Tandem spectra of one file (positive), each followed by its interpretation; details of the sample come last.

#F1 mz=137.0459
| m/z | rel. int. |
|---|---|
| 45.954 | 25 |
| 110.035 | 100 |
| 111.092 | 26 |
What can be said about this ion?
Ion C5H5N4O+, likely [M+H]+ of C5H4N4O; structure open. Retention 155 s.
Peak assignments: 110.035: C4H4N3O+ (loss of HCN)
Chance of each structure for C5H4N4O [M+H]+: Allopurinol, Oc1ncnc2n[nH]cc12, p=0.48; 1,8-dihydropurin-6-one, O=c1[nH]cnc2c1=NCN=2, p=0.06; 8H-purin-2-ol, Oc1ncc2c(n1)=NCN=2, p=0.04; something else, p=0.42

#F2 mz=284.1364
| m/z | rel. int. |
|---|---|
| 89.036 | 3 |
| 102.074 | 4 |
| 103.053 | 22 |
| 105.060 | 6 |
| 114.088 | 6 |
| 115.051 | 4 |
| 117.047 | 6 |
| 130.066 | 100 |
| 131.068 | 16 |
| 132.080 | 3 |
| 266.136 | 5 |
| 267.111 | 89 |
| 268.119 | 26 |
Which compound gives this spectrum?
Ion C16H18N3O2+, likely [M+H]+ of C16H17N3O2; structure open. Retention 518 s.
Peak assignments: 267.111: C16H15N2O2+ (loss of NH3); 130.066: C9H8N+ (loss of C7H10N2O2); 103.053: C8H7+ (loss of C8H11N3O2)
Chance of each structure for C16H17N3O2 [M+H]+: cyclo(L-Trp-L-Pro), O=C1NC(Cc2c[nH]c3ccccc23)C(=O)N2CCCC12, p=0.37; something else, p=0.63

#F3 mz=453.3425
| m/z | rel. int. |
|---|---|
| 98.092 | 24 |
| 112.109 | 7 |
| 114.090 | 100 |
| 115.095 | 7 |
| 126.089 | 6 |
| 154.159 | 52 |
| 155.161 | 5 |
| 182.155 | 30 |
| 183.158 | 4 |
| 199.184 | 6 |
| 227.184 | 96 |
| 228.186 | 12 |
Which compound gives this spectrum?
Composition C24H45N4O4+; not identified further. Likely class: Carboxylic acids and derivatives. Retention 676 s.
Peak assignments: 227.184: C11H23N4O+; 154.159: C10H20N+; 114.090: C6H12NO+
Chance of each structure for C12H22N2O2 [2M+H]+: Cyclo(L-leucyl-leucyl), CC(C)CC1NC(=O)C(CC(C)C)NC1=O, p=0.30; Cyclo-(Leu-Ile), CCC(C)C1N=C(O)C(CC(C)C)N=C1O, p=0.03; something else, p=0.67

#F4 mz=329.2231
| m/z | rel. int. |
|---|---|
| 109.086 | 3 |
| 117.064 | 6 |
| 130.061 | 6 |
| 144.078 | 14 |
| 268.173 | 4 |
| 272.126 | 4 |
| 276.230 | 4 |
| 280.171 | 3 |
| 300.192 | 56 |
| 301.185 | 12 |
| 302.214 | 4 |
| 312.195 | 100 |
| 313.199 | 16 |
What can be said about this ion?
Ion C20H29N2O2+; neutral C20H28N2O2, RDBE 8; structure open. Retention 738 s.
Peak assignments: 312.195: C20H26NO2+ (loss of NH3); 300.192: C19H26NO2+ (loss of CH3N); 144.078: C10H10N+ (loss of C10H19NO2); 117.064: C4H9N2O2+

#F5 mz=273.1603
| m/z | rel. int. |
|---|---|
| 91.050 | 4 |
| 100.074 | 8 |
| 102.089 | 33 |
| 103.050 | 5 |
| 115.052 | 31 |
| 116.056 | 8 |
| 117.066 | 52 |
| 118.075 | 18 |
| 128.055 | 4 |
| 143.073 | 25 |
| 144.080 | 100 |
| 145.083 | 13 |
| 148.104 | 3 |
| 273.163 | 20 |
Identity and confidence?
Ion C16H21N2O2+, likely [M+H]+ of C16H20N2O2; structure open. Likely class: Indoles and derivatives. Retention 810 s.
Peak assignments: 144.080: C10H10N+ (loss of C6H11NO2); 117.066: C4H9N2O2+ (loss of C12H12); 115.052: C9H7+ (loss of C7H14N2O2); 103.050: C3H7N2O2+ (loss of C13H14); 102.089: C5H12NO+ (loss of C11H9NO); 100.074: C5H10NO+ (loss of C11H11NO); 91.050: C2H7N2O2+ (loss of C14H14)

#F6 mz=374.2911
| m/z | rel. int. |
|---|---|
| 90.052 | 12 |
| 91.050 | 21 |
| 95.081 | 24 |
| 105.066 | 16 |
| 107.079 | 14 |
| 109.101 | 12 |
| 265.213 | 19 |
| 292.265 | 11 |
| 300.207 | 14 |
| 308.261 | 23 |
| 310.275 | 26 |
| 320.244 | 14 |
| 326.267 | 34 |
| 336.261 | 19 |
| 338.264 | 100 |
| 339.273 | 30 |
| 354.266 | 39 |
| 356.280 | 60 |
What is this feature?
Ion formula probably C20H40NO5+. Retention 937 s.
Peak assignments: 356.280: C20H38NO4+ (loss of H2O); 338.264: C20H36NO3+ (loss of 2 H2O); 326.267: C19H36NO3+ (loss of CH4O2); 320.244: C16H34NO5+ (loss of C4H6); 310.275: C19H36NO2+ (loss of CH2O2 + H2O); 292.265: C19H34NO+ (loss of CH6O4); 265.213: C17H29O2+ (loss of C3H11NO3); 109.101: C8H13+

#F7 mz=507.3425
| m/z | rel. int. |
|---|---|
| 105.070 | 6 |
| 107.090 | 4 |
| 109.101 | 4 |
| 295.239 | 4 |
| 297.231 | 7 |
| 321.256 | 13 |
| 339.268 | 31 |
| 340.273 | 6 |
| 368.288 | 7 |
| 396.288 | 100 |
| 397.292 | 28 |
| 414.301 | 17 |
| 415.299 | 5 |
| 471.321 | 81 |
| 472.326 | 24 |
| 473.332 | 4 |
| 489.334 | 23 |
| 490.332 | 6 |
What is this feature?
Ion C28H47N2O6+, likely [M+H]+ of C28H46N2O6; structure open. Likely class: Steroids and steroid derivatives. Retention 974 s.
Peak assignments: 489.334: C28H45N2O5+ (loss of H2O); 471.321: C28H43N2O4+ (loss of 2 H2O); 415.299: C23H43O6+ (loss of C5H4N2); 414.301: C26H40NO3+ (loss of C2H7NO3); 396.288: C26H38NO2+ (loss of C2H9NO4); 339.268: C24H35O+ (loss of C4H12N2O5); 297.231: C20H29N2+; 105.070: C8H9+

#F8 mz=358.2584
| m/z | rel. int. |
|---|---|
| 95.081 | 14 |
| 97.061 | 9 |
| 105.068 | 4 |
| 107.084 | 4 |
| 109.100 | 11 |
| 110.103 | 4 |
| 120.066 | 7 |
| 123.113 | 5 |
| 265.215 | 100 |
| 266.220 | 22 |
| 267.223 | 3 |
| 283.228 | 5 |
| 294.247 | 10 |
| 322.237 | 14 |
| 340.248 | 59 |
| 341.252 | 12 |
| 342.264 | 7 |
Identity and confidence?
Composition C19H36NO5+; not identified further. Retention 1006 s.
Peak assignments: 340.248: C19H34NO4+ (loss of H2O); 322.237: C19H32NO3+ (loss of 2 H2O); 283.228: C17H31O3+ (loss of C2H5NO2); 265.215: C17H29O2+ (loss of C2H7NO3); 120.066: C4H10NO3+; 109.100: C8H13+

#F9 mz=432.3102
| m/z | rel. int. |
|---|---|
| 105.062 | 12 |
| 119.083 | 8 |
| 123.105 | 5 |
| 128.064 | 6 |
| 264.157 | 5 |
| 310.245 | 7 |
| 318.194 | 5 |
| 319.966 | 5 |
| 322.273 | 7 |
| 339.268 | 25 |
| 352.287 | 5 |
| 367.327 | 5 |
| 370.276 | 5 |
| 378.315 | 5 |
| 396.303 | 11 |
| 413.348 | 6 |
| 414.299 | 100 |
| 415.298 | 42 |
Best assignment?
Composition C26H42NO4+; not identified further. Retention 1010 s.
Peak assignments: 414.299: C26H40NO3+ (loss of H2O); 370.276: C24H36NO2+ (loss of C2H6O2); 352.287: C21H38NO3+ (loss of C5H4O); 339.268: C24H35O+ (loss of C2H7NO3); 322.273: C20H36NO2+ (loss of C6H6O2); 264.157: C15H22NO3+ (loss of C11H20O)

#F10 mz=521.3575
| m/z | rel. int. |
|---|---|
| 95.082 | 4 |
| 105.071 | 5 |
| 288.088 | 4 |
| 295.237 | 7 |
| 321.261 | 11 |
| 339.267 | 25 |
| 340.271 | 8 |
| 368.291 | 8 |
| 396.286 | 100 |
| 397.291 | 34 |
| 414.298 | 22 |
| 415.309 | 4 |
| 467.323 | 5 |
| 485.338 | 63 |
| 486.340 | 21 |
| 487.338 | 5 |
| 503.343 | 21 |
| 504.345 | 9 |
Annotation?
Ion formula probably C29H49N2O6+. Retention 1010 s.
Peak assignments: 503.343: C29H47N2O5+ (loss of H2O); 485.338: C29H45N2O4+ (loss of 2 H2O); 467.323: C29H43N2O3+ (loss of 3 H2O); 414.298: C26H40NO3+ (loss of C3H9NO3); 396.286: C26H38NO2+ (loss of C3H11NO4); 368.291: C25H38NO+ (loss of C4H11NO5); 321.261: C17H37O5+; 295.237: C17H31N2O2+; 105.071: C8H9+

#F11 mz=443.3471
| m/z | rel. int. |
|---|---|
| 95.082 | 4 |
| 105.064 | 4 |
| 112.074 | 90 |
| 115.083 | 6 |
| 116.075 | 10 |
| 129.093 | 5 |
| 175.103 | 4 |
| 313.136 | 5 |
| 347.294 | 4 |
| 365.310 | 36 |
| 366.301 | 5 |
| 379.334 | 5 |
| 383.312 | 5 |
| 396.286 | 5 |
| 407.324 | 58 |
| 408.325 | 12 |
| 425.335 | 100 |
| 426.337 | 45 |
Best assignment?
Ion C24H47N2O5+, likely [M+H]+ of C24H46N2O5; structure open. Retention 1075 s.
Peak assignments: 425.335: C24H45N2O4+ (loss of H2O); 407.324: C24H43N2O3+ (loss of 2 H2O); 383.312: C23H43O4+ (loss of CH4N2O); 379.334: C23H43N2O2+ (loss of CH2O2 + H2O); 366.301: C22H40NO3+ (loss of C2H7NO2); 365.310: C22H41N2O2+ (loss of C2H6O3); 112.074: C6H10NO+

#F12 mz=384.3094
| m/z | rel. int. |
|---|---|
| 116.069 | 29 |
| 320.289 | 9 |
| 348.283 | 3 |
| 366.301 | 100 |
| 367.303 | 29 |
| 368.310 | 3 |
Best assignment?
Composition C22H42NO4+; not identified further. Likely class: Carboxylic acids and derivatives. Retention 1298 s.
Peak assignments: 366.301: C22H40NO3+ (loss of H2O); 116.069: C5H10NO2+

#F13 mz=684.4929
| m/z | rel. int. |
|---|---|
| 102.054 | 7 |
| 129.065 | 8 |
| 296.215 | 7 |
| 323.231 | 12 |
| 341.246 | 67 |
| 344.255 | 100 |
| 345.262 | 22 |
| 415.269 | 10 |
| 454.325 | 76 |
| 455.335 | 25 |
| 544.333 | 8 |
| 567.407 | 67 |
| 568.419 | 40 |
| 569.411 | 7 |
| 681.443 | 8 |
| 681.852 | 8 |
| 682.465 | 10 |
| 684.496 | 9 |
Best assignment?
Ion C35H66N5O8+, likely [M+H]+ of C35H65N5O8; structure open. Retention 1323 s.
Peak assignments: 684.496: precursor; 567.407: C30H55N4O6+ (loss of C5H11NO2); 544.333: C25H46N5O8+ (loss of C10H20); 415.269: C22H39O7+; 341.246: C23H33O2+; 296.215: C12H30N3O5+; 129.065: C5H9N2O2+; 102.054: C4H8NO2+

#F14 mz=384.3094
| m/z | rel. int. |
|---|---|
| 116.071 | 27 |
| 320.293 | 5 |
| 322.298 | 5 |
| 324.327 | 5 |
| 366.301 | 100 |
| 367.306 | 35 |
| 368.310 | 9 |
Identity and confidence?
Composition C22H42NO4+; not identified further. Likely class: Carboxylic acids and derivatives. Retention 1334 s.
Peak assignments: 366.301: C22H40NO3+ (loss of H2O); 320.293: C21H38NO+ (loss of CH2O2 + H2O); 116.071: C5H10NO2+

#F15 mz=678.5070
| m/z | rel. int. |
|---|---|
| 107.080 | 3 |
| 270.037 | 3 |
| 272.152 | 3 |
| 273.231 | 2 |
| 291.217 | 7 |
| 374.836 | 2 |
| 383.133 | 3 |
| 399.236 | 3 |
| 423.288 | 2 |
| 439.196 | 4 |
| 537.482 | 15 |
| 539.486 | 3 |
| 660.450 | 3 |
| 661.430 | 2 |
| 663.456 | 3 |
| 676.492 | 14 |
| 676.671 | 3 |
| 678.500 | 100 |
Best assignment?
Level 3: PE 31:0 | C36H72NO8P | [M+H]+. Only the total of carbons and double bonds is known. Retention 1700 s.
Peak assignments: 678.500: precursor; 537.482: C34H65O4+ (loss of C2H8NO4P); 423.288: C21H44O6P+; 291.217: C15H31O5+

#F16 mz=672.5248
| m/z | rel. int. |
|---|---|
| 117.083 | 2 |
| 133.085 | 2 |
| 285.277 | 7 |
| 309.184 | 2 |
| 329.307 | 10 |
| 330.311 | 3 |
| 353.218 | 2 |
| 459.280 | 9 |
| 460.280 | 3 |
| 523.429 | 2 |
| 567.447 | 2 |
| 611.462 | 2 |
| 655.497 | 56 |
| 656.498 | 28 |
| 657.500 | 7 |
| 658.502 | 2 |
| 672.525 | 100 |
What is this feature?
Composition C34H74NO11+; not identified further. Likely class: Organooxygen compounds. Retention 1809 s.
Peak assignments: 672.525: precursor; 655.497: C34H71O11+ (loss of NH3); 459.280: C20H43O11+; 285.277: C18H37O2+; 133.085: C6H13O3+

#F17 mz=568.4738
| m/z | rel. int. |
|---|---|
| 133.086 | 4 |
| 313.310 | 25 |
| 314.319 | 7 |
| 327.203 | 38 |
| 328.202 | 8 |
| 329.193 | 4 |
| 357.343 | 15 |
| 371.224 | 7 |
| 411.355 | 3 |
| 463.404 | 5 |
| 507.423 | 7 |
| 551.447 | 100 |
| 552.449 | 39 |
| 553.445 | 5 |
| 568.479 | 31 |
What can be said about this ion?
Composition C30H66NO8+; not identified further. Likely class: Organooxygen compounds. Retention 1978 s.
Peak assignments: 568.479: precursor; 551.447: C30H63O8+ (loss of NH3); 507.423: C28H59O7+ (loss of C2H7NO); 327.203: C14H31O8+

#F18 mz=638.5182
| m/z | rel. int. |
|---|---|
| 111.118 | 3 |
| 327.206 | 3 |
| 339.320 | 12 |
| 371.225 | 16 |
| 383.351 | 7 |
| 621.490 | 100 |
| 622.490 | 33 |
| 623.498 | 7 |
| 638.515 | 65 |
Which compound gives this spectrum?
Composition C34H72NO9+; not identified further. Retention 1983 s.
Peak assignments: 638.515: precursor; 622.490: C33H68NO9+ (loss of CH4); 621.490: C34H69O9+ (loss of NH3); 371.225: C16H35O9+; 339.320: C22H43O2+

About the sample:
Source: Bacillus
Instrument: micrOTOF-Q II
Preparation in this study: Cultures in A1 liquid medium extracted with ethyl acetate; reverse phase C18 LC-MS on micrOTOF-Q II, electrospray positive mode.
Study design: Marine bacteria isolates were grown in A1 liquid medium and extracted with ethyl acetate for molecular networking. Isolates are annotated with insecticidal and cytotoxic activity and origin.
This injection: setting: marine, Antarctica; material: bacterial culture extract; extract: ethyl acetate; method: C18 reverse phase, ESI positive, micrOTOF-Q II; insecticidal activity class: C; medium: A1 liquid medium
Data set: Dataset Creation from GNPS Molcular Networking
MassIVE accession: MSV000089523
